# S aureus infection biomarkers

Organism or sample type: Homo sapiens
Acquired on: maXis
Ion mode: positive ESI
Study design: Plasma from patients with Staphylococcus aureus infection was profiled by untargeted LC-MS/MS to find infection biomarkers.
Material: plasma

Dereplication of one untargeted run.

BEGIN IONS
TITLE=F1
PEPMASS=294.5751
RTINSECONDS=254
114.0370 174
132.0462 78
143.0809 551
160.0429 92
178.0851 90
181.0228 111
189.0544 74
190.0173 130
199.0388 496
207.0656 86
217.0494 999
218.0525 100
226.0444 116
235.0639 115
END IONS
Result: Unassigned.

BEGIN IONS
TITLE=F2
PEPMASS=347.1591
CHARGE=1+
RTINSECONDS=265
197.0793 107 C10H13O4+ loss of C8H10N2O
198.0880 76
212.0965 88
213.1028 196
226.0735 126
227.1187 164
231.1111 79 C13H15N2O2+ loss of C5H8O3
240.0903 136
241.0968 999 C14H13N2O2+ loss of C4H10O3
242.0987 162
255.1117 521 C15H15N2O2+ loss of C3H8O3
257.1297 138
283.1071 482 C16H15N2O3+ loss of C2H8O2
284.1104 111
END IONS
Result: Likely formula C18H22N2O5 ([M+H]+, ion C18H23N2O5+).

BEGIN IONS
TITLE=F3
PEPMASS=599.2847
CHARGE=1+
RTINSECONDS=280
138.0535 127 C7H8NO2+
168.0656 78
186.0722 62
204.0865 85
267.1069 82 C11H15N4O4+
285.1201 136 C16H17N2O3+
286.1249 68
296.1281 146 C21H16N2+•
299.1384 999 C17H19N2O3+
300.1403 193
301.1466 61
313.1514 149 C18H21N2O3+
582.2603 155
583.2644 96
END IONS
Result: Likely formula C34H38N4O6 ([M+H]+, ion C34H39N4O6+). Class: Tetrapyrroles and derivatives.

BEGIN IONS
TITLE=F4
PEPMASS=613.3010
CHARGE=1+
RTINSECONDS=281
156.0772 119
197.0748 102 C5H13N2O6+
239.1184 130
257.1341 122 C11H19N3O4+•
267.1100 187 C16H15N2O2+
296.1255 176 C18H18NO3+
299.1405 508 C22H19O+
300.1399 185 C12H20N4O5+•
313.1520 999 C18H21N2O3+
314.1576 187
315.1675 104 C18H23N2O3+
490.2092 158
596.2760 280
597.2726 120
END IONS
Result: Likely formula C35H40N4O6 ([M+H]+, ion C35H41N4O6+). Class: Tetrapyrroles and derivatives.
Possible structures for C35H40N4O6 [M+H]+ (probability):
- C=CC1=C(C)C(=Cc2[nH]c(CC3N=C(C=C4NC(=O)C(C)=C4C=C)C(C)=C3CCC(=O)OC)c(CCC(=O)OC)c2C)NC1=O (in silico) (0.13)
- not listed (0.87)

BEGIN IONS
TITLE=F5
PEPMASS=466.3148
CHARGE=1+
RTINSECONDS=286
158.0793 398 C7H12NO3+
199.1463 356 C15H19+
209.1311 470 C16H17+
211.1489 250
213.1647 394
225.1617 256 C17H21+
227.1414 566 C16H19O+
227.1763 270
241.1952 186
319.2402 623 C24H31+ loss of C2H13NO6
337.2505 784 C24H33O+ loss of C2H11NO5
338.2556 264
412.2811 999 C26H38NO3+ loss of 3 H2O
413.2893 276
END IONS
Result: Formula C26H43NO6, ion [M+H]+. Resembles glycocholic acid (CC(CCC(=O)NCC(=O)O)C1CCC2C3C(O)CC4CC(O)CCC4(C)C3CC(O)C12C) but not peak for peak; possibly an isomer. Class: Steroids and steroid derivatives.

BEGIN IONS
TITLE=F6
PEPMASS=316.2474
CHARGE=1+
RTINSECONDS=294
84.0794 52 C5H10N+
85.0284 999 C4H5O2+
86.0312 54
129.0794 64
144.1017 377 C7H14NO2+ loss of C10H20O2
155.1422 58 C10H19O+ loss of C7H15NO3
257.1742 162 C14H25O4+ loss of C3H9N
316.2464 279 C17H34NO4+ (precursor)
END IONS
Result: CAR 10:0, C17H33NO4, [M+H]+; acylcarnitine by its class-specific fragments.

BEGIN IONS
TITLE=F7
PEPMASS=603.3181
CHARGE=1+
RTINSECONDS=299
130.0499 141 C5H8NO3+
333.1828 115 C23H25O2+
346.1908 170
392.1964 110
406.2104 102 C24H28N3O3+ loss of C10H15NO3
418.2104 60 C25H28N3O3+ loss of C9H15NO3
419.2225 70
447.2143 385 C28H31O5+ loss of C6H12N4O
448.2192 114
476.2138 61 C27H30N3O5+ loss of C7H13NO
478.2337 999 C32H32NO3+ loss of C2H11N3O3
479.2405 930 C29H35O6+ loss of C5H8N4
480.2445 346
603.3174 175 C34H43N4O6+ (precursor)
END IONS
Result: Likely formula C34H42N4O6 ([M+H]+, ion C34H43N4O6+). Class: Tetrapyrroles and derivatives.

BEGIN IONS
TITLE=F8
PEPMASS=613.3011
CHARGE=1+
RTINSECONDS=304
227.1166 114 C14H15N2O+
239.1162 106 C15H15N2O+
267.1133 172
296.1266 133 C18H18NO3+
299.1382 949 C17H19N2O3+
300.1450 262 C17H20N2O3+•
301.1525 188 C17H21N2O3+
313.1542 999 C18H21N2O3+
314.1577 180
315.1642 97 C13H23N4O5+
522.2385 119
564.2529 104
596.2745 377 C35H38N3O6+ loss of NH3
597.2773 167
END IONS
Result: Likely formula C35H40N4O6 ([M+H]+, ion C35H41N4O6+). Class: Tetrapyrroles and derivatives.
Possible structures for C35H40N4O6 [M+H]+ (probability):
- C=CC1=C(C)C(=Cc2[nH]c(CC3N=C(C=C4NC(=O)C(C)=C4C=C)C(C)=C3CCC(=O)OC)c(CCC(=O)OC)c2C)NC1=O (in silico) (0.13)
- not listed (0.87)

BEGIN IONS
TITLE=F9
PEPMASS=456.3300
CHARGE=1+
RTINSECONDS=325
85.0273 295 C4H5O2+
121.1013 189 C9H13+
135.1140 162
144.1020 214
147.1161 114 C11H15+
149.1295 144
165.1262 116 C11H17O+
175.1514 97
241.1941 90 C18H25+
259.2016 157
277.2146 323 C18H29O2+ loss of C7H17NO4
361.2345 79 C22H33O4+ loss of C3H13NO2
379.2507 128
456.3314 999 C25H46NO6+ (precursor)
END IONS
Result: [M+H]+ of CAR 18:2;O2, C25H45NO6 (rule-based lipid annotation).

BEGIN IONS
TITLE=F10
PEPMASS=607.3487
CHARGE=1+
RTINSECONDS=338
124.0724 55
180.1014 757 C10H14NO2+
181.1029 99
194.1161 999 C11H16NO2+
195.1191 90
303.1682 224 C17H23N2O3+
317.1851 268 C18H25N2O3+
318.1868 80
357.1804 289
358.1873 166 C23H24N3O+
359.1890 52
482.2661 132 C32H36NO3+ loss of C2H11N3O3
END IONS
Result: Likely formula C34H46N4O6 ([M+H]+, ion C34H47N4O6+). Class: Tetrapyrroles and derivatives.

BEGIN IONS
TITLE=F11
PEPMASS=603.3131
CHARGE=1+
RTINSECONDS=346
124.0722 61
194.1165 999 C11H16NO2+
195.1213 63
299.1392 131 C20H17N3+•
300.1391 55
301.1558 151 C22H21O+
315.1681 109 C18H23N2O3+
316.1758 55
317.1848 341 C18H25N2O3+
361.1627 66
478.2347 120 C32H32NO3+ loss of C2H11N3O3
479.2453 63
480.2464 178 C27H34N3O5+ loss of C7H9NO
600.2750 56
END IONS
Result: Likely formula C34H42N4O6 ([M+H]+, ion C34H43N4O6+). Class: Tetrapyrroles and derivatives.

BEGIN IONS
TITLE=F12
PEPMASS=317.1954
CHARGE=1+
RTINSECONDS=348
95.0486 293 C6H7O+
97.0621 99
113.0583 240 C6H9O2+
114.0635 45
123.0423 83 C7H7O2+ loss of C9H22O4
141.0533 999 C7H9O3+ loss of C9H20O3
142.0554 78
169.0491 674 C8H9O4+ loss of C8H20O2
END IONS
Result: Likely formula C16H28O6 ([M+H]+, ion C16H29O6+).

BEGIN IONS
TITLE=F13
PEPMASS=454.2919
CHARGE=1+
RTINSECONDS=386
155.0105 63
282.2768 250 C18H36NO+ loss of C3H9O6P
283.2788 42
313.2711 999 C19H37O3+ loss of C2H8NO4P
314.2748 208
END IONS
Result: LPE 16:0, C21H44NO7P, [M+H]+; lysophosphatidylethanolamine by its class-specific fragments.

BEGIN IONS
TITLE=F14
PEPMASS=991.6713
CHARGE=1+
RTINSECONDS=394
104.1062 91 C5H14NO+
184.0723 211 C5H15NO4P+
478.3282 54
496.3389 999
497.3422 244
991.6723 127 C48H101N2O14P2+ (precursor)
END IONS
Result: Composition C48H101N2O14P2+; not identified further. Class: Glycerophospholipids.

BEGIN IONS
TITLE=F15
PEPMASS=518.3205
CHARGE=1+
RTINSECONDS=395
104.1063 396 C5H14NO+
146.9810 246 C2H5NaO4P+
184.0721 192
216.9781 45
313.2724 280 C19H37O3+
314.2765 58
459.2470 999 C21H41NaO7P+ loss of C3H9N
460.2503 256
478.3249 52
518.3214 71 C24H50NNaO7P+ (precursor)
END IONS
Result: Tentative: LPC 16:0 (C24H50NO7P, [M+Na]+). Class: lysophosphatidylcholine.

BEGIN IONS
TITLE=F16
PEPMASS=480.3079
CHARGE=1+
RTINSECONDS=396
121.1009 61 C9H13+
135.1162 49 C10H15+
155.0101 49 C3H8O5P+
265.2486 48
308.2923 212 C20H38NO+ loss of C3H9O6P
339.2873 999 C21H39O3+ loss of C2H8NO4P
340.2915 212
END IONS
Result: Lipid: LPE 18:1 (C23H46NO7P, [M+H]+).

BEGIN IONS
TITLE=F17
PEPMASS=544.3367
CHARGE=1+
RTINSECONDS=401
104.1059 291 C5H14NO+
146.9809 89 C2H5NaO4P+
184.0720 999
185.0742 52
339.2897 85
485.2643 392
486.2692 79
544.3356 67 C26H52NNaO7P+ (precursor)
END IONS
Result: Composition C26H52NNaO7P+; not identified further. Class: Glycerophospholipids.

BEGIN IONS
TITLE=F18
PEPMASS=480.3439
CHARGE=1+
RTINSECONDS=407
86.0956 91 C5H12N+
104.1061 546 C5H14NO+
124.9992 339 C2H6O4P+
181.0244 205 C5H10O5P+
184.0728 999 C5H15NO4P+
185.0756 75
240.0983 168 C8H19NO5P+
480.3438 231 C24H51NO6P+ (precursor)
END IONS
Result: Composition C24H51NO6P+; not identified further. Class: Glycerophospholipids.

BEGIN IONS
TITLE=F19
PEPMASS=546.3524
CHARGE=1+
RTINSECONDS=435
104.1065 290 C5H14NO+
146.9809 191 C2H5NaO4P+
184.0741 71 C12H10NO+
341.3039 235 C21H41O3+
342.3034 50
443.2526 44
487.2787 999 C23H45NaO7P+ loss of C3H9N
488.2850 252
489.2835 42
546.3527 93 C26H54NNaO7P+ (precursor)
END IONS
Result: LPC 18:0, C26H54NO7P, [M+Na]+ (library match). Class: lysophosphatidylcholine.

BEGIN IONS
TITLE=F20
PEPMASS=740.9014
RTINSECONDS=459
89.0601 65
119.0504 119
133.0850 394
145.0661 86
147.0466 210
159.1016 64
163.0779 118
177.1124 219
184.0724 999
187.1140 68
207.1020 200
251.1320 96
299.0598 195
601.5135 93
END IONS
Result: Unknown.

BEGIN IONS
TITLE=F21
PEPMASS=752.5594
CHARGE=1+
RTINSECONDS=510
119.0858 62
131.0844 60 C10H11+
133.0854 62
133.1002 71 C10H13+
147.1176 80
184.0726 677 C5H15NO4P+
203.1791 202 C15H23+
269.2236 101 C20H29+
294.3140 97 C20H40N+
307.2983 169 C21H39O+
361.2728 999 C23H37O3+
362.2758 318
392.2903 245
611.5404 71
END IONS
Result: Composition C43H79NO7P+; not identified further. Class: Glycerophospholipids.

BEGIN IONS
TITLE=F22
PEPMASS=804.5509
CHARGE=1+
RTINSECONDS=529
146.9806 444 C2H5NaO4P+
184.0725 999
313.2731 62 C19H37O3+
599.5021 75
619.4678 65
621.4848 515 C41H65O4+ loss of C3H15NNaO4P
622.4879 213
623.4934 82
745.4773 268
746.4833 94
804.5510 259 C44H80NNaO8P+ (precursor)
END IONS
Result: Composition C44H80NNaO8P+; not identified further. Class: Glycerophospholipids.

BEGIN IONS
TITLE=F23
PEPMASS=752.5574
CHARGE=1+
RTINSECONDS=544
107.0859 63
121.0998 56 C9H13+
129.0692 56 C10H9+
184.0721 999 C5H15NO4P+
203.1784 182 C15H23+
269.2286 56
294.3166 88
307.3025 126
330.2822 68
361.2729 807 C23H37O3+
362.2770 224
392.2922 231 C27H38NO+
611.5363 92 C41H71O3+ loss of C2H8NO4P
612.5449 60 C37H75NO3P+ loss of C6H4O4
END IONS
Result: Composition C43H79NO7P+; not identified further. Class: Glycerophospholipids.

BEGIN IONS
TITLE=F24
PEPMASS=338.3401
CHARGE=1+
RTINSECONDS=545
93.0687 386
95.0861 453
97.1009 588 C7H13+
100.0753 505 C5H10NO+
107.0844 890 C8H11+
109.1006 525 C8H13+
111.0797 607
111.1168 422 C8H15+
114.0909 626 C6H12NO+
121.1003 649 C9H13+
135.1164 999 C10H15+
149.1314 720 C11H17+ loss of C11H27NO
303.3036 400 C22H39+ loss of H2O + NH3
338.3398 548 C22H44NO+ (precursor)
END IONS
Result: [M+H]+ of C22H43NO. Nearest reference: FA 22:1 amide; the fit is partial. (fatty acid amide)

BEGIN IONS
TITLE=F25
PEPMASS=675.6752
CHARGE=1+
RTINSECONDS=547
128.1059 46 C7H14NO+
135.1156 60 C10H15+
149.1315 72 C11H17+
212.2006 41 C13H26NO+
226.2155 40 C14H28NO+
303.3035 190 C22H39+
304.3066 42
321.3140 279 C22H41O+
322.3174 61
338.3404 999 C22H44NO+
339.3439 214
END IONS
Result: Composition C44H87N2O2+; not identified further. Class: Fatty Acyls.

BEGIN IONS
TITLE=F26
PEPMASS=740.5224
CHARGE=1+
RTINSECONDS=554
147.1150 65 C11H15+
157.0985 81
184.0727 999 C5H15NO4P+
203.1774 125 C15H23+
239.2342 129 C16H31O+
313.2727 475 C19H37O3+
314.2757 112
330.2703 69
361.2770 131
599.4295 62
599.5054 613
600.5042 471 C35H71NO4P+ loss of C6H4O4
601.5187 67
603.5250 88
END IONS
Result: Composition C41H75NO8P+; not identified further. Class: Glycerophospholipids.

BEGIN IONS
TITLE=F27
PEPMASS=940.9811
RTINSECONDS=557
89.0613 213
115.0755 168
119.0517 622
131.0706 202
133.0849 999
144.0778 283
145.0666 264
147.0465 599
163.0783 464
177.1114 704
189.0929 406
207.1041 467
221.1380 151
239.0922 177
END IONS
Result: Unassigned.

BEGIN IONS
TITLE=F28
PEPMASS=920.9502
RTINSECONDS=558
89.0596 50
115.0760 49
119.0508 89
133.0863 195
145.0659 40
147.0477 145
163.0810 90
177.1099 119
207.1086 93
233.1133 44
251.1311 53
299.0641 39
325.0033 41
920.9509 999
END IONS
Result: Unassigned.

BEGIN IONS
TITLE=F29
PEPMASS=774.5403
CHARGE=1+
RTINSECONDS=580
184.0730 999 C5H15NO4P+
185.0765 114
299.0617 51
355.0710 112
385.2712 368 C25H37O3+
386.2762 72
392.2910 47
END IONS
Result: Composition C45H77NO7P+; not identified further. Class: Glycerophospholipids.

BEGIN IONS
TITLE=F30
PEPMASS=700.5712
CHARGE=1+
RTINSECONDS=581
133.0860 45
177.1122 46
184.0726 999
252.2635 57
264.2677 569 C18H34N+
265.2720 112
282.2769 70 C18H36NO+
339.2893 45
520.5079 41 C34H66NO2+ loss of C6H12O6
END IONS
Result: hexosylceramide; HexCer 18:1;O2/16:0; C40H77NO8; [M+H]+.
